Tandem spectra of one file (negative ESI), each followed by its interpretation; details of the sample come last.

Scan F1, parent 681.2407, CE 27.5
71.0139 4
85.0295 2
121.0300 3
136.0167 50 C7H4O3-•
151.0402 85 C8H7O3-
161.0455 3
342.1103 5
357.1347 100 C20H21O6-
358.1387 5
Assignment: C32H41O16-; most likely C32H42O16 as [M-H]-. No structure assigned.
Ranked candidates for C32H42O16 [M-H]-: 20% Pinoresinol diglucoside, COc1cc(C2OCC3C(c4ccc(OC5OC(CO)C(O)C(O)C5O)c(OC)c4)OCC23)ccc1OC1OC(CO)C(O)C(O)C1O | 11% COc1cc(C2OCC3C(c4ccc(OC5OC(CO)C(O)C(O)C5OC5OC(CO)C(O)C(O)C5O)c(OC)c4)OCC23)ccc1O | 69% not listed

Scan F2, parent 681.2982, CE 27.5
57.0346 2
58.0059 2
59.0139 67 C2H3O2-
70.0304 3
71.0139 42 C3H3O2-
72.9932 1
73.0295 16 C3H5O2-
85.0296 8 C4H5O2-
89.0246 59 C3H5O3-
95.0138 1
99.0090 26 C4H3O3-
101.0245 24 C4H5O3-
113.0248 8 C5H5O3-
119.0351 5 C4H7O4-
121.0298 2
125.0244 3 C6H5O3-
126.9043 2
131.0353 8 C5H7O4-
135.0454 7 C8H7O2-
136.0167 12 C7H4O3-•
149.0457 20 C5H9O5-
151.0400 17 C8H7O3-
161.0457 3
179.0562 2
191.0570 7 C7H11O6-
342.1117 1
357.1343 23 C20H21O6-
519.2457 2
549.2601 2
623.6705 1
681.2982 100 C30H49O17- precursor
Assignment: The ion is C30H49O17-.

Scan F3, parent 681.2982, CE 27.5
57.0346 2
58.0059 2
59.0139 67 C2H3O2-
70.0304 3
71.0139 42 C3H3O2-
72.9932 1
73.0295 16 C3H5O2-
85.0296 8 C4H5O2-
89.0246 59 C3H5O3-
95.0138 1
99.0090 26 C4H3O3-
101.0245 24 C4H5O3-
113.0248 8 C5H5O3-
119.0351 5 C4H7O4-
121.0298 2
125.0244 3 C6H5O3-
126.9043 2
131.0353 8 C5H7O4-
135.0454 7 C8H7O2-
136.0167 12 C7H4O3-•
149.0457 20 C5H9O5-
151.0400 17 C8H7O3-
161.0457 3
179.0562 2
191.0570 7 C7H11O6-
342.1117 1
357.1343 23 C20H21O6-
519.2457 2
549.2601 2
623.6705 1
681.2982 100 C30H49O17- precursor
Assignment: The ion is C30H49O17-.

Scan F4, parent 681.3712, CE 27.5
55.0188 3 C3H3O-
57.0345 3 C3H5O-
58.0062 1
59.0139 26 C2H3O2-
61.9884 5
69.0346 1
71.0139 27 C3H3O2-
72.9931 1 C2HO3-
73.0295 12 C3H5O2-
83.0139 8 C4H3O2-
85.0296 16 C4H5O2-
86.0011 1
87.0088 2 C3H3O3-
89.0245 4 C3H5O3-
95.0141 3 C5H3O2-
97.0294 1 C5H5O2-
99.0091 3 C4H3O3-
101.0245 21 C4H5O3-
111.0090 4 C5H3O3-
113.0245 9 C5H5O3-
119.0356 1 C4H7O4-
125.0244 1
129.0201 1 C5H5O4-
143.0353 1
159.0298 1 C6H7O5-
161.0453 2 C6H9O5-
179.0341 1
191.0567 1 C7H11O6-
313.2755 1
357.2655 3 C20H37O5-
475.3271 5 C25H47O8-
501.3066 2 C26H45O9-
503.3252 5 C26H47O9-
519.3208 3
637.3815 19 C31H57O13-
681.3705 100 C32H57O15- precursor
Assignment: The ion is C32H57O15-.

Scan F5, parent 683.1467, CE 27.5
59.0138 8 C2H3O2-
71.0139 7 C3H3O2-
85.0295 3
88.9882 7 C2HO4-
89.0244 4
101.0246 5 C4H5O3-
113.0247 3
133.0296 4 C8H5O2-
136.0168 5
151.0041 2
151.0401 7 C8H7O3-
161.0459 2
284.0331 14 C15H8O6-•
285.0408 100 C15H9O6-
286.0443 4
357.1336 4
358.1372 4
359.1400 2
593.1519 67 C27H29O15-
594.1586 4
Assignment: C29H31O19-; most likely C28H30O17 as [M+HCOO]-. No structure assigned.

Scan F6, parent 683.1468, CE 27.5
59.0139 6 C2H3O2-
60.9931 20 CHO3-
71.0140 3
85.0300 2
88.9881 100 C2HO4-
89.0245 2
161.0244 3
227.0357 8 C13H7O4-
229.0510 4
255.0300 12
257.0439 2
284.0328 27 C15H8O6-•
285.0409 32 C15H9O6-
503.1946 3
521.2037 4
551.3000 2
593.1519 64 C27H29O15-
594.1569 4
Assignment: Tentative composition C29H31O19-.

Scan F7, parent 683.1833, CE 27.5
59.0138 14 C2H3O2-
67.0190 2
71.0138 8 C3H3O2-
85.0296 6 C4H5O2-
87.0088 3
89.0245 11 C3H5O3-
93.0346 12 C6H5O-
101.0245 4
113.0244 3
119.0352 5 C4H7O4-
133.0297 5 C8H5O2-
135.0454 17 C8H7O2-
139.0038 2
155.0351 4
161.0246 6 C9H5O3-
173.0457 3
179.0351 12 C9H7O4-
179.0560 4 C6H11O6-
191.0562 100 C7H11O6-
192.0599 2
311.0926 5 C18H15O5-
317.0877 4 C13H17O9-
326.1162 4
341.1395 5 C20H21O5-
353.0879 35 C16H17O9-
395.0980 7 C18H19O10-
455.1176 2
683.1829 5 C30H35O18- precursor
Assignment: C30H35O18-; most likely C30H36O18 as [M-H]-. No structure assigned.

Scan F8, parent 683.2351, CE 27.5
59.0137 5 C2H3O2-
61.9882 5
71.0139 4
96.9603 2
113.0248 2
116.9285 2
132.0219 3
133.0296 46 C8H5O2-
134.0373 5
135.0454 35 C8H7O2-
145.0293 2
161.0245 100 C9H5O3-
162.0292 3
175.0401 3
177.0558 4
179.0351 20 C9H7O4-
191.0568 2
221.0451 4 C11H9O5-
269.0814 5 C16H13O4-
285.0410 2
299.0923 6 C17H15O5-
311.0926 6 C18H15O5-
314.1154 7
323.0771 36 C15H15O8-
326.1161 4
329.1393 6 C19H21O5-
683.2349 68 C35H39O14- precursor
Assignment: C35H39O14-; most likely C35H40O14 as [M-H]-. No structure assigned. Class: Lignan glycosides.

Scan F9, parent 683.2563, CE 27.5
57.0346 3
59.0139 100 C2H3O2-
71.0139 73 C3H3O2-
73.0295 17 C3H5O2-
83.0140 4
85.0296 16 C4H5O2-
87.0092 10 C3H3O3-
89.0246 75 C3H5O3-
95.0141 6 C5H3O2-
97.0297 2
99.0088 3
101.0246 55 C4H5O3-
113.0247 30 C5H5O3-
119.0352 27 C4H7O4-
123.0094 3
124.0166 3
125.0245 7 C6H5O3-
131.0352 12 C5H7O4-
135.0454 5 C8H7O2-
137.0248 4 C7H5O3-
139.0400 2
143.0351 10 C6H7O4-
149.0453 4
160.0527 3
161.0458 22 C6H9O5-
165.0553 5 C9H9O3-
179.0342 3
179.0563 79 C6H11O6-
191.0564 4
195.0666 2
221.0669 20 C8H13O7-
285.0408 3
293.0872 8 C11H17O9-
421.1137 8 C20H21O10-
521.2065 6
683.2556 44 C32H43O16- precursor
Assignment: C32H43O16-; most likely C32H44O16 as [M-H]-. No structure assigned.
Ranked candidates for C32H44O16 [M-H]-: 13% COc1cc(CC2COC(c3ccc(O)c(OC)c3)C2COC2OC(CO)C(O)C(O)C2OC2OC(CO)C(O)C(O)C2O)ccc1O | 9% COc1cc(CC2COC(c3ccc(O)c(OC)c3)C2COC2OC(COC3OC(CO)C(O)C(O)C3O)C(O)C(O)C2O)ccc1O (in silico) | 78% not listed

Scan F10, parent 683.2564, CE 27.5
59.0138 38 C2H3O2-
71.0138 20 C3H3O2-
73.0295 2
83.0140 2
85.0295 5 C4H5O2-
87.0088 2
89.0245 20 C3H5O3-
95.0139 2
101.0245 11 C4H5O3-
113.0245 7 C5H5O3-
119.0350 7 C4H7O4-
179.0565 3
282.0895 4
293.0819 2
295.0978 3
311.0935 3
326.1165 10 C19H18O5-•
327.1231 6 C19H19O5-
341.1393 7 C20H21O5-
355.1173 5
473.1451 4
488.1690 6
503.1927 100 C26H31O10-
504.1961 9
Assignment: C32H43O16-; most likely C32H44O16 as [M-H]-. No structure assigned.

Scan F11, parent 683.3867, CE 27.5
55.0186 2
57.0344 3 C3H5O-
59.0138 56 C2H3O2-
61.9882 3
71.0139 36 C3H3O2-
72.9932 1
73.0295 8 C3H5O2-
83.0138 5 C4H3O2-
85.0296 15 C4H5O2-
87.0088 3 C3H3O3-
89.0245 19 C3H5O3-
95.0138 3 C5H3O2-
99.0088 3 C4H3O3-
101.0245 24 C4H5O3-
111.0088 2 C5H3O3-
113.0246 13 C5H5O3-
119.0353 7 C4H7O4-
135.0452 2 C8H7O2-
145.0619 1
161.0247 2
161.0457 3 C6H9O5-
179.0353 3 C9H7O4-
179.0560 2
191.0564 2 C7H11O6-
229.1807 3 C13H25O3-
281.0935 3
285.0406 2
293.0936 1
359.2816 2
391.2342 2
491.1957 2
503.3214 3 C26H47O9-
521.3338 13 C26H49O10-
522.3367 1
608.2258 6
683.3862 100 C32H59O15- precursor
Assignment: C32H59O15-; most likely C32H60O15 as [M-H]-. No structure assigned.

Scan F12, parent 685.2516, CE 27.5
59.0139 6 C2H3O2-
61.9884 6
71.0137 4 C3H3O2-
85.0295 3
96.9602 5
108.0216 2
109.0295 5 C6H5O2-
113.0242 2
121.0297 6 C7H5O2-
122.0376 6
123.0453 2
125.0244 2
132.0222 2
133.0298 38 C8H5O2-
134.0383 5
135.0455 45 C8H7O2-
137.0244 2
147.0455 3
150.0320 2
151.0404 3
161.0247 100 C9H5O3-
165.0559 9 C9H9O3-
175.0405 4 C10H7O3-
177.0196 5 C9H5O4-
177.0560 4 C10H9O3-
178.0237 3
179.0354 23 C9H7O4-
179.0713 3
193.0498 3
221.0453 2
323.0776 16 C15H15O8-
347.1497 6 C19H23O6-
361.1666 8 C20H25O6-
410.1736 2
523.1968 9 C29H31O9-
685.2503 72 C35H41O14- precursor
Assignment: C35H41O14-; most likely C35H42O14 as [M-H]-. No structure assigned.
Ranked candidates for C35H42O14 [M-H]-: 11% COc1cc(CC(CO)C(CO)Cc2ccc(OC3OC(COC(=O)C=Cc4ccc(O)c(O)c4)C(O)C(O)C3O)c(OC)c2)ccc1O (in silico) | 89% not listed

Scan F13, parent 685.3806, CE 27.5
59.0138 8 C2H3O2-
61.9883 4
71.0139 4 C3H3O2-
73.0295 6 C3H5O2-
85.0294 3 C4H5O2-
89.0244 3 C3H5O3-
101.0244 2 C4H5O3-
123.0453 2 C7H7O2-
125.0973 7 C8H13O-
149.0611 3 C9H9O2-
150.0688 45 C9H10O2-•
155.1075 2 C9H15O2-
161.0244 3 C9H5O3-
163.0767 17 C10H11O2-
164.0840 7 C10H12O2-•
171.1026 7 C9H15O3-
178.1002 3
179.1077 28 C11H15O2-
201.1133 36 C10H17O4-
269.0446 3 C15H9O5-
287.0932 4 C16H15O5-
320.1987 18 C19H28O4-•
321.2071 22 C19H29O4-
322.2126 2
336.1948 5 C19H28O5-•
350.2098 24 C20H30O5-•
351.2177 36 C20H31O5-
431.2788 3 C26H39O5-
483.2596 16 C25H39O9-
487.3067 2 C29H43O6-
504.3092 11 C29H44O7-•
505.3164 12 C29H45O7-
513.2712 17 C26H41O10-
523.3240 4
667.3704 26 C35H55O12-
685.3812 100 C35H57O13- precursor
Assignment: C35H57O13-; most likely C35H58O13 as [M-H]-. No structure assigned.

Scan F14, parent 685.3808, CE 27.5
58.0058 2
59.0138 5 C2H3O2-
61.9882 3
73.0295 2
87.0450 3
118.9810 5
123.0813 2
125.0973 20 C8H13O-
149.0606 3
150.0687 62 C9H10O2-•
155.1078 4
162.0687 2
163.0765 16 C10H11O2-
164.0843 11 C10H12O2-•
171.1028 11 C9H15O3-
177.0922 2
178.1000 4
179.1079 36 C11H15O2-
201.1134 100 C10H17O4-
202.1167 2
289.1811 2
306.1841 3
307.1905 2
320.1990 15 C19H28O4-•
321.2065 20 C19H29O4-
325.2023 2
336.1943 5
350.2100 6
351.2177 51 C20H31O5-
352.2220 3
483.2589 12 C25H39O9-
504.3101 4
505.3173 14 C29H45O7-
513.2696 7 C26H41O10-
667.3700 21 C35H55O12-
685.3803 79 C35H57O13- precursor
Assignment: C35H57O13-; most likely C35H58O13 as [M-H]-. No structure assigned.

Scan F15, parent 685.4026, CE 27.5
55.0187 2 C3H3O-
57.0344 3 C3H5O-
59.0139 32 C2H3O2-
61.9884 11
71.0139 25 C3H3O2-
72.9930 2 C2HO3-
73.0295 9 C3H5O2-
82.9538 1
83.0139 5 C4H3O2-
85.0296 13 C4H5O2-
87.0088 3 C3H3O3-
89.0246 9 C3H5O3-
93.0346 1 C6H5O-
95.0140 2 C5H3O2-
99.0089 3 C4H3O3-
101.0245 23 C4H5O3-
111.0091 3 C5H3O3-
113.0247 9 C5H5O3-
119.0351 4 C4H7O4-
121.0296 2 C7H5O2-
129.0199 1
132.0453 1
135.0453 5 C8H7O2-
143.0347 1 C6H7O4-
150.0315 2
159.0309 1 C6H7O5-
161.0242 2 C9H5O3-
161.0455 2 C6H9O5-
165.0562 1 C9H9O3-
179.0353 5 C9H7O4-
179.0565 2 C6H11O6-
181.0870 1 C10H13O3-
191.0561 1 C7H11O6-
361.2964 5 C20H41O5-
523.3495 9 C26H51O10-
685.4023 100 C32H61O15- precursor
Assignment: The ion is C32H61O15-.

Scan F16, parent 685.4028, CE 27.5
55.0187 2 C3H3O-
57.0344 2 C3H5O-
59.0139 38 C2H3O2-
61.9884 11
71.0139 27 C3H3O2-
72.9931 1
73.0295 6 C3H5O2-
83.0140 4 C4H3O2-
85.0296 12 C4H5O2-
87.0088 1
87.0449 1
89.0246 12 C3H5O3-
95.0141 2 C5H3O2-
99.0089 2 C4H3O3-
101.0245 20 C4H5O3-
111.0089 3 C5H3O3-
113.0246 9 C5H5O3-
119.0351 5 C4H7O4-
133.0297 3 C8H5O2-
135.0454 4 C8H7O2-
161.0247 7 C9H5O3-
161.0457 2 C6H9O5-
165.0557 1
177.0195 2 C9H5O4-
178.0234 1
179.0363 3
179.0560 2 C6H11O6-
191.0557 1
285.0414 1
287.2228 1
315.2531 1
361.2957 6 C20H41O5-
523.3490 14 C26H51O10-
593.3185 5
611.3234 2
685.4023 100 C32H61O15- precursor
Assignment: The ion is C32H61O15-.

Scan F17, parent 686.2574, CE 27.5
59.0139 37 C2H3O2-
61.9883 3
71.0139 16 C3H3O2-
85.0295 5 C4H5O2-
89.0246 11 C3H5O3-
96.9602 3
101.0247 9 C4H5O3-
113.0244 4 C5H5O3-
119.0352 4
122.0612 6 C7H8NO-
132.0454 8 C8H6NO-
134.0614 24 C8H8NO-
135.0452 3
150.0562 4 C8H8NO2-
152.0714 5 C8H10NO2-
158.0251 4
160.0403 4 C9H6NO2-
161.0241 4
179.0352 4
190.0515 12 C10H8NO3-
223.0880 3
224.0956 3
239.1186 13 C15H15N2O-
251.1208 3
253.0616 5 C14H9N2O3-
267.0786 3
268.0853 3
283.1092 44 C16H15N2O3-
291.0772 4 C17H11N2O3-
295.1082 12 C17H15N2O3-
314.1246 3
610.2424 19 C31H36N3O10-
642.2654 4
654.2309 100 C32H36N3O12-
655.2375 7
686.2574 82 C33H40N3O13- precursor
Assignment: C33H40N3O13-; most likely C33H41N3O13 as [M-H]-. No structure assigned.

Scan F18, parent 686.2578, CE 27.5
59.0139 31 C2H3O2-
71.0139 15 C3H3O2-
85.0295 4
89.0245 11 C3H5O3-
101.0247 9 C4H5O3-
113.0246 4
119.0350 4
122.0615 4 C7H8NO-
132.0456 5 C8H6NO-
134.0614 18 C8H8NO-
135.0450 4
152.0717 5 C8H10NO2-
160.0405 4
165.0556 3
179.0351 4
190.0514 7 C10H8NO3-
215.1186 3
224.0957 3
239.1194 14 C15H15N2O-
251.1193 3
253.0620 4 C14H9N2O3-
267.0774 3
268.0850 4
279.0785 3
283.1090 36 C16H15N2O3-
291.0776 3
295.1094 10 C17H15N2O3-
305.0943 2
306.0998 3
314.1237 3
430.1780 3
537.1981 2
610.2417 18 C31H36N3O10-
654.2311 100 C32H36N3O12-
655.2332 9
686.2568 37 C33H40N3O13- precursor
Assignment: C33H40N3O13-; most likely C33H41N3O13 as [M-H]-. No structure assigned.

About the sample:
Species named by the depositors: Clematis chinensis
Mass spectrometer: Q Exactive
Data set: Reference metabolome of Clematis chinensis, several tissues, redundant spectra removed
